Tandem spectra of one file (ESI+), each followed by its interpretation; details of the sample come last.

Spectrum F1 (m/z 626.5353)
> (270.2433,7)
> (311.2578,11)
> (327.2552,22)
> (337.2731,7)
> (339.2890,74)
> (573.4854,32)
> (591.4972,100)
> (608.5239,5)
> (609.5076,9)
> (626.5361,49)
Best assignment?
Ion C37H72NO6+, likely [M+NH4]+ of C37H68O6; structure open. Class: Glycerolipids. RT = 5.7 min.
Annotated peaks: 270.2433: C16H32NO2+ | 311.2578: C19H35O3+ | 327.2552: C19H35O4+ | 337.2731: C21H37O3+ | 339.2890: C21H39O3+ | 591.4972: C37H67O5+ (H2O + NH3 lost) | 608.5239: C37H70NO5+ (H2O lost) | 609.5076: C37H69O6+ (NH3 lost) | 626.5361: C37H72NO6+ (precursor)

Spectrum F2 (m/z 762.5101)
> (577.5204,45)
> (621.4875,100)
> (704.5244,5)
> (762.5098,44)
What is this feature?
Level 3: PE 38:7 | C43H72NO8P | [M+H]+. RT = 5.8 min.
Annotated peaks: 577.5204: C37H69O4+ | 762.5098: C43H73NO8P+ (precursor)

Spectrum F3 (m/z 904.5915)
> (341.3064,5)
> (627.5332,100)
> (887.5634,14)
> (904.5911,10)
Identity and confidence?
PI 38:4, C47H83O13P, [M+NH4]+; phosphatidylinositol by its class-specific fragments. RT = 5.8 min.
Annotated peaks: 341.3064: C21H41O3+ | 627.5332: C41H71O4+ | 887.5634: C47H84O13P+ (NH3 lost) | 904.5911: C47H87NO13P+ (precursor)

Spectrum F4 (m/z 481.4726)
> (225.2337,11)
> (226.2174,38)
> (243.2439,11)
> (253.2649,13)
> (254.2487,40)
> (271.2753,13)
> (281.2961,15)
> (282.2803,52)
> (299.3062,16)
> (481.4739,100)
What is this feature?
Ion C30H61N2O2+, likely [M+H]+ of C30H60N2O2; structure open. RT = 5.8 min.
Possible structures for C30H60N2O2 [M+H]+ (probability): CCCCCCCCCCCCCCCC(=O)NCCNC(=O)CCCCCCCCCCC (in silico) 0.20 | N-[2-(tetradecanoylamino)ethyl]tetradecanamide, CCCCCCCCCCCCCC(=O)NCCNC(=O)CCCCCCCCCCCCC 0.09 | something else 0.71
Annotated peaks: 225.2337: C14H29N2+ | 226.2174: C14H28NO+ | 243.2439: C14H31N2O+ | 253.2649: C16H33N2+ | 254.2487: C16H32NO+ | 271.2753: C16H35N2O+ | 281.2961: C18H37N2+ | 282.2803: C18H36NO+ | 299.3062: C18H39N2O+ | 481.4739: C30H61N2O2+ (precursor)

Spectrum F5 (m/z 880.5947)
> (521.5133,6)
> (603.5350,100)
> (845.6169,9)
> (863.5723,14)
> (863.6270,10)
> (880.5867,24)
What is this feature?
Level 3: PI 36:2 | C45H83O13P | [M+NH4]+. Sum composition; the individual chains are not resolved. RT = 5.9 min.
Annotated peaks: 603.5350: C39H71O4+ | 863.5723: C45H84O13P+ (NH3 lost) | 880.5867: C45H87NO13P+ (precursor)

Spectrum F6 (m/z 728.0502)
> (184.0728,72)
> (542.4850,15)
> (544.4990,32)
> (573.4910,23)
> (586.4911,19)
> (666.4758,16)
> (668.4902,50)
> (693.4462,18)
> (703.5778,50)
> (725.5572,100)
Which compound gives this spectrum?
Unknown. RT = 5.9 min

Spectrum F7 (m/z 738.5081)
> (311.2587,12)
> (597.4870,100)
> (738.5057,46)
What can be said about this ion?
phosphatidylethanolamine; PE 36:5; C41H72NO8P; [M+H]+. Sum composition; the individual chains are not resolved. RT = 5.9 min.
Annotated peaks: 311.2587: C19H35O3+ | 738.5057: C41H73NO8P+ (precursor)

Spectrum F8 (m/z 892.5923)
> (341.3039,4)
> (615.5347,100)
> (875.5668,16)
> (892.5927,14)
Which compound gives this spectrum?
[M+NH4]+ of PI 37:3, C46H83O13P (rule-based lipid annotation). RT = 6.0 min.
Annotated peaks: 341.3039: C21H41O3+ | 615.5347: C40H71O4+ | 875.5668: C46H84O13P+ (NH3 lost) | 892.5927: C46H87NO13P+ (precursor)

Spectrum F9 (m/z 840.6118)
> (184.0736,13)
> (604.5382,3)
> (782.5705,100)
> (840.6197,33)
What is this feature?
Not annotated. RT = 6.1 min

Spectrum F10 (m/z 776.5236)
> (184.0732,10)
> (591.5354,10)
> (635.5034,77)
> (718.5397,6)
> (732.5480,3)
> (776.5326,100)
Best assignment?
Precursor ion composition C44H75NO8P+; no structure assigned. RT = 6.2 min.
Annotated peaks: 184.0732: C5H15NO4P+ | 591.5354: C38H71O4+ | 776.5326: C44H75NO8P+ (precursor)

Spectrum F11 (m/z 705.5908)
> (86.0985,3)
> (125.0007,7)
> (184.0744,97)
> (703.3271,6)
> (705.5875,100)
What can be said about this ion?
Fragments are those of a sphingomyelin. Mass fits SM 34:0;O2, C39H81N2O6P, as [M+H]+. RT = 6.2 min.
Annotated peaks: 125.0007: C2H6O4P+ | 184.0744: C5H15NO4P+ | 705.5875: C39H82N2O6P+ (precursor)

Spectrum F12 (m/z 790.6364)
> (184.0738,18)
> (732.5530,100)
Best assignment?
Ion formula C44H89NO8P+; adduct and structure open. RT = 6.2 min.
Annotated peaks: 184.0738: C5H15NO4P+ | 732.5530: C40H79NO8P+ (C4H10 lost)

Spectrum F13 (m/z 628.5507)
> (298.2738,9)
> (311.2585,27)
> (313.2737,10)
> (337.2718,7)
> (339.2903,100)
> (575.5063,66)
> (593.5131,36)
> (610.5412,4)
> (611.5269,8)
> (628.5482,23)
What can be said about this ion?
Ion formula C37H74NO6+; adduct and structure open. RT = 6.2 min.
Annotated peaks: 298.2738: C18H36NO2+ | 311.2585: C19H35O3+ | 313.2737: C19H37O3+ | 339.2903: C21H39O3+ | 575.5063: C37H67O4+ (2 H2O + NH3 lost) | 593.5131: C37H69O5+ (H2O + NH3 lost) | 611.5269: C37H71O6+ (NH3 lost) | 628.5482: C37H74NO6+ (precursor)

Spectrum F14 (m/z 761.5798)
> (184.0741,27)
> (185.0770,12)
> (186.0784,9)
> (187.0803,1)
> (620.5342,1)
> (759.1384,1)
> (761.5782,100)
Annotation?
No annotation. RT = 6.3 min

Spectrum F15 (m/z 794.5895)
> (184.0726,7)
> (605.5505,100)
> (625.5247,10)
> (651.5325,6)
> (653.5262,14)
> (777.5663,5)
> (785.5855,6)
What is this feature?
Level 3: PG 36:1 | C42H81O10P | [M+NH4]+. RT = 6.5 min.
Annotated peaks: 605.5505: C39H73O4+ | 625.5247: C41H69O4+ | 651.5325: C36H76O7P+ | 777.5663: C42H82O10P+ (NH3 lost)

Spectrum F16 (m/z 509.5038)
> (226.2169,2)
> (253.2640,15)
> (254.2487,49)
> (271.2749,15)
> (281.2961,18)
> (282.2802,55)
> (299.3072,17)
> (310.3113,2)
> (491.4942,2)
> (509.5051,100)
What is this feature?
Ion C32H65N2O2+, likely [M+H]+ of C32H64N2O2; structure open. RT = 6.5 min.
Possible structures for C32H64N2O2 [M+H]+ (probability): N-[2-(tetradecanoylamino)ethyl]hexadecanamide, CCCCCCCCCCCCCCCC(=O)NCCNC(=O)CCCCCCCCCCCCC 0.50 | something else 0.50
Annotated peaks: 253.2640: C16H33N2+ | 254.2487: C16H32NO+ | 271.2749: C16H35N2O+ | 281.2961: C18H37N2+ | 282.2802: C18H36NO+ | 299.3072: C18H39N2O+ | 310.3113: C20H40NO+ | 509.5051: C32H65N2O2+ (precursor)

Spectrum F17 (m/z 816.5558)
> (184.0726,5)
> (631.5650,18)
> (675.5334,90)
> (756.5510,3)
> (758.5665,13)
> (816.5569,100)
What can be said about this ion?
The ion is best explained as C47H79NO8P+. RT = 6.7 min.
Annotated peaks: 184.0726: C5H15NO4P+ | 631.5650: C41H75O4+ | 816.5569: C47H79NO8P+ (precursor)

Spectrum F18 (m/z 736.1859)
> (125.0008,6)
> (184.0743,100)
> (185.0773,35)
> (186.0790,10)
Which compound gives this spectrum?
No annotation. RT = 6.7 min

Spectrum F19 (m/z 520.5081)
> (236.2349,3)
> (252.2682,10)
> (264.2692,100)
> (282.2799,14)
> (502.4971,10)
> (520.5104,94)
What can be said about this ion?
Ion formula C34H66NO2+; adduct and structure open. Class: Sphingolipids. RT = 6.9 min.
Annotated peaks: 252.2682: C17H34N+ | 264.2692: C18H34N+ | 282.2799: C18H36NO+ | 502.4971: C34H64NO+ (H2O lost) | 520.5104: C34H66NO2+ (precursor)

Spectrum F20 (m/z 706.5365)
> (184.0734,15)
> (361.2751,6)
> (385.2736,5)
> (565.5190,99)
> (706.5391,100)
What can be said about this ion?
Ion formula C38H77NO8P+; adduct and structure open. RT = 7.1 min.
Annotated peaks: 184.0734: C5H15NO4P+ | 361.2751: C23H37O3+ | 565.5190: C36H69O4+ | 706.5391: C38H77NO8P+ (precursor)

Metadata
Sample origin: Homo sapiens
Strain: Huh-7
Method: positive mode QTOF
Material: cultured liver cells
Project: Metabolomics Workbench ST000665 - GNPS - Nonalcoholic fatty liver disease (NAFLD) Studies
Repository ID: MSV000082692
